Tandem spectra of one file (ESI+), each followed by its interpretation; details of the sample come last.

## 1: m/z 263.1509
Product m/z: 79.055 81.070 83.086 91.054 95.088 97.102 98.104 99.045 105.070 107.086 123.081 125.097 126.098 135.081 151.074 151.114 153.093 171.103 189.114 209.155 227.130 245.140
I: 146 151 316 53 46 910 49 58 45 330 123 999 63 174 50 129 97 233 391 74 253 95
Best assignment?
C12H22O6, [M+H]+: MG 9:1;O2 or an isomer (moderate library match). It comes off at 3.4 min.
Peaks: 245.140 C12H21O5+ (loss of H2O); 227.130 C12H19O4+ (loss of 2 H2O); 189.114 C9H17O4+ (loss of C3H6O2); 171.103 C9H15O3+ (loss of C3H8O3); 153.093 C9H13O2+; 135.081 C9H11O+; 125.097 C8H13O+; 107.086 C8H11+; 97.102 C7H13+; 91.054 C7H7+; 83.086 C6H11+; 81.070 C6H9+; 79.055 C6H7+

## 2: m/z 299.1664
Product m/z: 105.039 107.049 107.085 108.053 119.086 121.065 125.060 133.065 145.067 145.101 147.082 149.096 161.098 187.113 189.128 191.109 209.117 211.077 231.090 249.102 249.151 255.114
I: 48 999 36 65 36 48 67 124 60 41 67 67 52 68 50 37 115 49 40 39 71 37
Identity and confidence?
The ion is C19H23O3+. Estimated probability 1.00. It comes off at 3.6 min.
Peaks: 249.151 C15H21O3+ (loss of C4H2); 211.077 C14H11O2+ (loss of C5H12O); 209.117 C12H17O3+ (loss of C7H6); 189.128 C13H17O+; 187.113 C13H15O+; 161.098 C11H13O+; 149.096 C10H13O+; 147.082 C10H11O+; 145.101 C11H13+; 145.067 C10H9O+; 133.065 C9H9O+; 125.060 C7H9O2+; 121.065 C8H9O+; 107.049 C7H7O+

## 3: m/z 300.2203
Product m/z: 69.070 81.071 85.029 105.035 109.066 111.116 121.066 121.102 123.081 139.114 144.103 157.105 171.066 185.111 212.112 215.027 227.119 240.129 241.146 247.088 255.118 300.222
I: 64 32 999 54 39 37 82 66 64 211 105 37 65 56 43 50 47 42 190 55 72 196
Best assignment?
The ion is C16H30NO4+. Likely class: Fatty Acyls. Estimated probability 1.00. It comes off at 4.0 min.
Peaks: 241.146 C13H21O4+ (loss of C3H9N); 171.066 C8H11O4+; 144.103 C7H14NO2+; 139.114 C9H15O+; 123.081 C8H11O+; 121.102 C9H13+; 121.066 C8H9O+; 105.035 C7H5O+; 85.029 C4H5O2+; 69.070 C5H9+

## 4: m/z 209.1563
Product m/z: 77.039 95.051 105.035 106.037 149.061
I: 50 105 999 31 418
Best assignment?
The ion is C13H21O2+. Estimated probability 1.00. It comes off at 4.1 min.
Peaks: 105.035 C7H5O+; 95.051 C6H7O+; 77.039 C6H5+

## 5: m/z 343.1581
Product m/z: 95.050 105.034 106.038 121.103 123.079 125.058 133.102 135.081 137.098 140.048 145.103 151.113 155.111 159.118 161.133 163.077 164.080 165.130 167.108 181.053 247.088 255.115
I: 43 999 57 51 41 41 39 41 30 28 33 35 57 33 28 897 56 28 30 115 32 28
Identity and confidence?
The ion is C20H23O5+. Estimated probability 0.99. It comes off at 4.2 min.
Peaks: 163.077 C10H11O2+; 135.081 C9H11O+; 123.079 C8H11O+; 121.103 C9H13+; 105.034 C7H5O+; 95.050 C6H7O+
Candidates for C20H22O5 [M+H]+, with the chance of each: Di(propylene glycol) dibenzoate, CC(COCC(C)OC(=O)c1ccccc1)OC(=O)c1ccccc1: 0.30; 2-(2-benzoyloxypropoxy)propyl benzoate, CC(COC(=O)c1ccccc1)OCC(C)OC(=O)c1ccccc1: 0.22; 3-(3-benzoyloxypropoxy)propyl benzoate, O=C(OCCCOCCCOC(=O)c1ccccc1)c1ccccc1: 0.12; 2-(1-benzoyloxypropan-2-yloxy)propyl benzoate, CC(COC(=O)c1ccccc1)OC(C)COC(=O)c1ccccc1: 0.06; other: 0.30

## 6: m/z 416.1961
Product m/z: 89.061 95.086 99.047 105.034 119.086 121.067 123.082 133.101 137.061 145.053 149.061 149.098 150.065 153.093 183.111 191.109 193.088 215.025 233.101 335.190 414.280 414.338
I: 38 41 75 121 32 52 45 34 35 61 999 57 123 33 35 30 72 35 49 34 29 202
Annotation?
Likely formula C19H26O9 ([M+NH4]+, ion C19H30NO9+). Estimated probability 0.91. It comes off at 4.5 min.
Peaks: 233.101 C10H17O6+; 193.088 C11H13O3+; 149.098 C10H13O+; 149.061 C9H9O2+; 123.082 C8H11O+; 105.034 C7H5O+; 95.086 C7H11+
Candidates for C19H26O9 [M+NH4]+, with the chance of each: O=C(CCC(=O)OCCOCCOC(=O)c1ccccc1)OCCOCCO (in silico): 0.21; other: 0.79

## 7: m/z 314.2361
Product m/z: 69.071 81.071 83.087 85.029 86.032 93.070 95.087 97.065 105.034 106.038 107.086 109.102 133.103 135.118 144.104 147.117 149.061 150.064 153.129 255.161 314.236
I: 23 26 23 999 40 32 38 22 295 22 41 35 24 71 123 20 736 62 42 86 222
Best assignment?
The ion is C17H32NO4+. Estimated probability 0.93. It comes off at 4.7 min.
Peaks: 314.236 precursor; 255.161 C14H23O4+ (loss of C3H9N); 153.129 C10H17O+; 149.061 C9H9O2+; 144.104 C7H14NO2+; 135.118 C10H15+; 107.086 C8H11+; 105.034 C7H5O+; 85.029 C4H5O2+

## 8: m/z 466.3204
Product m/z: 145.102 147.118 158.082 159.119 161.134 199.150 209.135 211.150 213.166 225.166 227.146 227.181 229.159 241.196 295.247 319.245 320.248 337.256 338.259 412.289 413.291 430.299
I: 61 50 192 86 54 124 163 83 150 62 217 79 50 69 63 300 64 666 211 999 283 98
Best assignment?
Level 3: C26H43NO6 | [M+H]+ | glycocholic acid or isomer | C1(O)CC2CC(O)CCC2(C)C2CC(O)C3(C)C(C(C)CCC(=O)NCC(=O)O)CCC3C12 Alternative with the same formula: glycohyocholic acid (CC(CCC(=O)NCC(=O)O)C1CCC2C3C(O)C(O)C4CC(O)CCC4(C)C3CCC12C). It comes off at 4.8 min.
Peaks: 430.299 C26H40NO4+ (loss of 2 H2O); 412.289 C26H38NO3+ (loss of 3 H2O); 241.196 C18H25+; 229.159 C16H21O+; 227.181 C17H23+; 227.146 C16H19O+; 225.166 C17H21+; 213.166 C16H21+; 211.150 C16H19+; 209.135 C16H17+; 199.150 C15H19+; 159.119 C12H15+; 158.082 C7H12NO3+

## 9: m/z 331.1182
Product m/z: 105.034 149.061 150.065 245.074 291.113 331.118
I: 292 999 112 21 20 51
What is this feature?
Likely formula C18H18O6 ([M+H]+, ion C18H19O6+). Estimated probability 0.93. It comes off at 4.8 min.
Peaks: 331.118 precursor; 149.061 C9H9O2+; 105.034 C7H5O+
Candidates for C18H18O6 [M+H]+, with the chance of each: O=C(OCCOOCCOC(=O)c1ccccc1)c1ccccc1 (in silico): 0.11; O=C(OCCOCCOC(=O)c1ccccc1O)c1ccccc1 (in silico): 0.04; other: 0.85

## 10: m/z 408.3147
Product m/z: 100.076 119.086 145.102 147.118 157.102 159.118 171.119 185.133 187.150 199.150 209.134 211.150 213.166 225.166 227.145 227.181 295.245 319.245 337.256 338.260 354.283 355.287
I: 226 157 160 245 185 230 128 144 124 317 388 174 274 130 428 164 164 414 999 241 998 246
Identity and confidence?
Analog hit: glycocholic acid | CC(CCC(=O)NCC(=O)O)C1CCC2C3C(O)CC4CC(O)CCC4(C)C3CC(O)C12C | [M+H]+ | delta -58.0055 | -C2H2O2. (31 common, 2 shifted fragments) That gives C24H41NO4 ([M+H]+). Treat the relationship as a lead only. It comes off at 4.8 min.
Peaks: 354.283 C24H36NO+ (loss of 3 H2O); 337.256 C24H33O+ (loss of H9NO3); 319.245 C24H31+ (loss of H11NO4); 295.245 C22H31+; 213.166 C16H21+; 211.150 C16H19+; 209.134 C16H17+; 199.150 C15H19+; 185.133 C14H17+; 171.119 C13H15+; 159.118 C12H15+; 157.102 C12H13+; 147.118 C11H15+; 145.102 C11H13+; 119.086 C9H11+; 100.076 C5H10NO+

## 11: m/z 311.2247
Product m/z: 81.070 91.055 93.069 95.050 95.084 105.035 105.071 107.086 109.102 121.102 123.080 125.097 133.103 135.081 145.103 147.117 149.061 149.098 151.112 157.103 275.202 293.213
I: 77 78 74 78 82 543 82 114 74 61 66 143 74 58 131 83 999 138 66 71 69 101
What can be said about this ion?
Best ion formula, uncertain: C18H31O4+. Estimated probability 0.72. It comes off at 4.9 min.
Peaks: 293.213 C18H29O3+ (loss of H2O); 275.202 C18H27O2+ (loss of 2 H2O); 157.103 C12H13+; 151.112 C10H15O+; 149.098 C10H13O+; 149.061 C9H9O2+; 147.117 C11H15+; 145.103 C11H13+; 135.081 C9H11O+; 133.103 C10H13+; 125.097 C8H13O+; 123.080 C8H11O+; 121.102 C9H13+; 109.102 C8H13+; 107.086 C8H11+; 105.071 C8H9+; 105.035 C7H5O+; 95.084 C7H11+; 95.050 C6H7O+; 93.069 C7H9+; 91.055 C7H7+; 81.070 C6H9+

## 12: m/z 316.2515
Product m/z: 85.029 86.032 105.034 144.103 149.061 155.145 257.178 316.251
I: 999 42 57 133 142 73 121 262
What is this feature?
acylcarnitine; CAR 10:0; C17H33NO4; [M+H]+. It comes off at 5.0 min.
Peaks: 316.251 precursor; 257.178 C14H25O4+ (loss of C3H9N); 155.145 C10H19O+; 149.061 C9H9O2+; 144.103 C7H14NO2+; 105.034 C7H5O+; 85.029 C4H5O2+

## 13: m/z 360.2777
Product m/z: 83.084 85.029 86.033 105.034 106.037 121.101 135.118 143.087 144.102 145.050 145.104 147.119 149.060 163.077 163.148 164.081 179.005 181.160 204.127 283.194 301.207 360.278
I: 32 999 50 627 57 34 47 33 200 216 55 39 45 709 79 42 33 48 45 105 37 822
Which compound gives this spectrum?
Level 3: CAR 12:0;O | C19H37NO5 | [M+H]+. The places of the oxygens and of any double bond are not determined. It comes off at 5.0 min.
Peaks: 360.278 precursor; 283.194 C16H27O4+ (loss of C3H11NO); 181.160 C12H21O+; 163.148 C12H19+; 163.077 C10H11O2+; 149.060 C9H9O2+; 145.050 C6H9O4+; 144.102 C7H14NO2+; 135.118 C10H15+; 105.034 C7H5O+; 85.029 C4H5O2+

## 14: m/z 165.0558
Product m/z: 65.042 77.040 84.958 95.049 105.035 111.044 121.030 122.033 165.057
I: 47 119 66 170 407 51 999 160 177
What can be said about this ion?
The ion is C9H9O3+. Estimated probability 0.99. It comes off at 5.1 min.
Peaks: 121.030 C7H5O2+ (loss of C2H4O); 111.044 C6H7O2+ (loss of C3H2O); 105.035 C7H5O+ (loss of C2H4O2); 95.049 C6H7O+ (loss of C3H2O2); 77.040 C6H5+ (loss of C3H4O3)

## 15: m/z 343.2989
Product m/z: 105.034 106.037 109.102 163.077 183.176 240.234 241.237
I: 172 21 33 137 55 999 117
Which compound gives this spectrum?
The ion is C19H39N2O3+. Likely class: Carboxylic acids and derivatives. Estimated probability 1.00. It comes off at 5.2 min.
Peaks: 240.234 C15H30NO+; 183.176 C12H23O+; 163.077 C10H11O2+; 105.034 C7H5O+

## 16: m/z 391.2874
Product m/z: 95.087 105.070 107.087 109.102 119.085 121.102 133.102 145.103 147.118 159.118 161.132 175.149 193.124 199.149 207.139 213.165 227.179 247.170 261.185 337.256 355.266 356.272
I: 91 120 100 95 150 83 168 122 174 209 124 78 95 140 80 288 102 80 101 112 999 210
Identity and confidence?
Level 2: cholic acid | C24H40O5 | [M+H-H2O]+ | CC(CCC(=O)O)C1CCC2C3C(O)CC4CC(O)CCC4(C)C3CC(O)C12C Ambiguous: CC(CCC(=O)O)C1CCC2(O)C3C(O)CC4CC(O)CCC4(C)C3CCC12C fits too. It comes off at 5.2 min.
Peaks: 355.266 C24H35O2+ (loss of 2 H2O); 337.256 C24H33O+ (loss of 3 H2O); 261.185 C17H25O2+; 247.170 C16H23O2+; 227.179 C17H23+; 213.165 C16H21+; 207.139 C13H19O2+; 199.149 C15H19+; 193.124 C12H17O2+; 175.149 C13H19+; 161.132 C12H17+; 159.118 C12H15+; 147.118 C11H15+; 145.103 C11H13+; 133.102 C10H13+; 121.102 C9H13+; 119.085 C9H11+; 109.102 C8H13+; 107.087 C8H11+; 105.070 C8H9+; 95.087 C7H11+

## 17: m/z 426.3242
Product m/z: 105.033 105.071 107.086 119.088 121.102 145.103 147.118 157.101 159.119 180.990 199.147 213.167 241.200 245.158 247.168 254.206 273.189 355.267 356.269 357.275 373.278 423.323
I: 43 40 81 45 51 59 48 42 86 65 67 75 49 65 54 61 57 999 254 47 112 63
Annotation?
[M+NH4]+ of C24H40O5. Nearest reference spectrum cholic acid, CC(CCC(=O)O)C1CCC2C3C(O)CC4CC(O)CCC4(C)C3CC(O)C12C; the fit is partial, so an isomer is as likely. It comes off at 5.3 min.
Peaks: 373.278 C24H37O3+ (loss of 2 H2O + NH3); 355.267 C24H35O2+ (loss of H9NO3); 213.167 C16H21+; 199.147 C15H19+; 159.119 C12H15+; 147.118 C11H15+; 145.103 C11H13+; 121.102 C9H13+; 119.088 C9H11+; 107.086 C8H11+; 105.071 C8H9+

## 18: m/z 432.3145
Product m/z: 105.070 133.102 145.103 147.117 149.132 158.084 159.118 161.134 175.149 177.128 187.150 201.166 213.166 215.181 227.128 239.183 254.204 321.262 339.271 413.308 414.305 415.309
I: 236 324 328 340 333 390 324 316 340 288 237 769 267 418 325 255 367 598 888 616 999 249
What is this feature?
The ion is C26H42NO4+. Estimated probability 1.00. It comes off at 5.3 min.
Peaks: 414.305 C26H40NO3+ (loss of H2O); 339.271 C24H35O+ (loss of C2H7NO3); 321.262 C24H33+; 227.128 C12H19O4+; 215.181 C16H23+; 213.166 C16H21+; 201.166 C15H21+; 187.150 C14H19+; 177.128 C12H17O+; 175.149 C13H19+; 161.134 C12H17+; 159.118 C12H15+; 149.132 C11H17+; 147.117 C11H15+; 145.103 C11H13+; 133.102 C10H13+; 105.070 C8H9+

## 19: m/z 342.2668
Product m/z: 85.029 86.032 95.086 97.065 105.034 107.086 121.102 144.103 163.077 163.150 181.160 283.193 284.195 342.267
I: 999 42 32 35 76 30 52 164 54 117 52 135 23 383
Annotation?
Fragments are those of a acylcarnitine. Mass fits CAR 12:1, C19H35NO4, as [M+H]+. The chain is known only by its carbons and double bonds. It comes off at 5.3 min.
Peaks: 342.267 precursor; 283.193 C16H27O4+ (loss of C3H9N); 181.160 C12H21O+; 163.150 C12H19+; 163.077 C10H11O2+; 144.103 C7H14NO2+; 121.102 C9H13+; 105.034 C7H5O+; 85.029 C4H5O2+

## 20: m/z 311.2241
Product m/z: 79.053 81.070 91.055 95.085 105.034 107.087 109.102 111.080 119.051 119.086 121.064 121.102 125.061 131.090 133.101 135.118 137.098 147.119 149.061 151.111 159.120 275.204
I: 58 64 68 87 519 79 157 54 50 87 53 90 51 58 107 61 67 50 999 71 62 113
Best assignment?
The ion is C18H31O4+. Estimated probability 0.99. It comes off at 5.5 min.
Peaks: 275.204 C18H27O2+ (loss of 2 H2O); 151.111 C10H15O+; 149.061 C9H9O2+; 137.098 C9H13O+; 135.118 C10H15+; 133.101 C10H13+; 125.061 C7H9O2+; 121.102 C9H13+; 121.064 C8H9O+; 119.086 C9H11+; 119.051 C8H7O+; 111.080 C7H11O+; 109.102 C8H13+; 107.087 C8H11+; 105.034 C7H5O+; 95.085 C7H11+; 91.055 C7H7+; 81.070 C6H9+; 79.053 C6H7+

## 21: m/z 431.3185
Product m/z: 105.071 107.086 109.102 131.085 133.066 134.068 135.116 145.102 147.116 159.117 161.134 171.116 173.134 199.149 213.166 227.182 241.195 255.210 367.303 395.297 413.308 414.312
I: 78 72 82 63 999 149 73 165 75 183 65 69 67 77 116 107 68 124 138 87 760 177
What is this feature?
The ion is C27H43O4+. Estimated probability 1.00. It comes off at 5.5 min.
Peaks: 413.308 C27H41O3+ (loss of H2O); 395.297 C27H39O2+ (loss of 2 H2O); 367.303 C26H39O+ (loss of CH2O2 + H2O); 255.210 C19H27+; 241.195 C18H25+; 227.182 C17H23+; 213.166 C16H21+; 199.149 C15H19+; 173.134 C13H17+; 171.116 C13H15+; 161.134 C12H17+; 159.117 C12H15+; 147.116 C11H15+; 145.102 C11H13+; 135.116 C10H15+; 133.066 C9H9O+; 131.085 C10H11+; 109.102 C8H13+; 107.086 C8H11+; 105.071 C8H9+

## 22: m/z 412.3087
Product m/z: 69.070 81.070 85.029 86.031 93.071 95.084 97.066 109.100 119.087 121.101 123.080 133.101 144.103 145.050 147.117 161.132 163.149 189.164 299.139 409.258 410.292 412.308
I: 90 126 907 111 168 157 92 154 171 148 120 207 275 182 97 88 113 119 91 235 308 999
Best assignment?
[M+H]+ of CAR 16:2;O, C23H41NO5 (rule-based lipid annotation). It comes off at 5.6 min.
Peaks: 412.308 precursor; 189.164 C14H21+; 163.149 C12H19+; 161.132 C12H17+; 147.117 C11H15+; 145.050 C6H9O4+; 144.103 C7H14NO2+; 133.101 C10H13+; 123.080 C8H11O+; 121.101 C9H13+; 119.087 C9H11+; 109.100 C8H13+; 97.066 C6H9O+; 95.084 C7H11+; 93.071 C7H9+; 85.029 C4H5O2+; 81.070 C6H9+; 69.070 C5H9+

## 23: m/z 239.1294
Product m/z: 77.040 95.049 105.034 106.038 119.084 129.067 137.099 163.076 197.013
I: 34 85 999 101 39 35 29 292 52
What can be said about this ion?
Likely formula C13H18O4 ([M+H]+, ion C13H19O4+). Estimated probability 1.00. It comes off at 5.6 min.
Peaks: 163.076 C10H11O2+ (loss of C3H8O2); 105.034 C7H5O+; 95.049 C6H7O+
Candidates for C13H18O4 [M+H]+, with the chance of each: 1-(2-hydroxypropoxy)propan-2-yl benzoate, CC(O)COCC(C)OC(=O)c1ccccc1: 0.12; 3-(3-hydroxypropoxy)propyl benzoate, O=C(OCCCOCCCO)c1ccccc1: 0.09; 2-(2-hydroxypropoxy)propyl benzoate, CC(O)COC(C)COC(=O)c1ccccc1: 0.08; 1-(1-hydroxypropan-2-yloxy)propan-2-yl benzoate, CC(CO)OCC(C)OC(=O)c1ccccc1: 0.05; 2-(1-hydroxypropan-2-yloxy)propyl benzoate, CC(CO)OC(C)COC(=O)c1ccccc1: 0.04; other: 0.62

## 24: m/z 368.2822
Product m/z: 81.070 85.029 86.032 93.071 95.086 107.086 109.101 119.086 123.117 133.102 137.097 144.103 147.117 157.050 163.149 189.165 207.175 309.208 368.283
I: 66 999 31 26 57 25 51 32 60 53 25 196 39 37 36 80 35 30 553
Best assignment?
Lipid: CAR 14:2 (C21H37NO4, [M+H]+). It comes off at 5.6 min.
Peaks: 368.283 precursor; 189.165 C14H21+; 144.103 C7H14NO2+; 133.102 C10H13+; 123.117 C9H15+; 109.101 C8H13+; 95.086 C7H11+; 85.029 C4H5O2+; 81.070 C6H9+

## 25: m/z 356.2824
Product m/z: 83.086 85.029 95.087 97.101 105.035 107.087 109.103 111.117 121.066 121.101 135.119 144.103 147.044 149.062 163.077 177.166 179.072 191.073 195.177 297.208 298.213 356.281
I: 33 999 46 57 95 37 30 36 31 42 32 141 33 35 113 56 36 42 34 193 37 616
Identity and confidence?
Lipid: CAR 13:1 (C20H37NO4, [M+H]+). It comes off at 5.7 min.
Peaks: 356.281 precursor; 297.208 C17H29O4+ (loss of C3H9N); 177.166 C13H21+; 163.077 C10H11O2+; 144.103 C7H14NO2+; 121.101 C9H13+; 105.035 C7H5O+; 97.101 C7H13+; 95.087 C7H11+; 85.029 C4H5O2+

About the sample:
Organism: Homo sapiens
Mass spectrometer: maXis
Study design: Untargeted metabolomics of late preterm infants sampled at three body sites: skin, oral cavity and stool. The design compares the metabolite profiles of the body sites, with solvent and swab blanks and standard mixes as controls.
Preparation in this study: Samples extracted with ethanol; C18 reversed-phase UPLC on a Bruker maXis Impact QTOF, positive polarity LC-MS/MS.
Method: C18 RP-UPLC maXis Impact positive mode
Clinical group: healthy late preterm infant
Material: feces
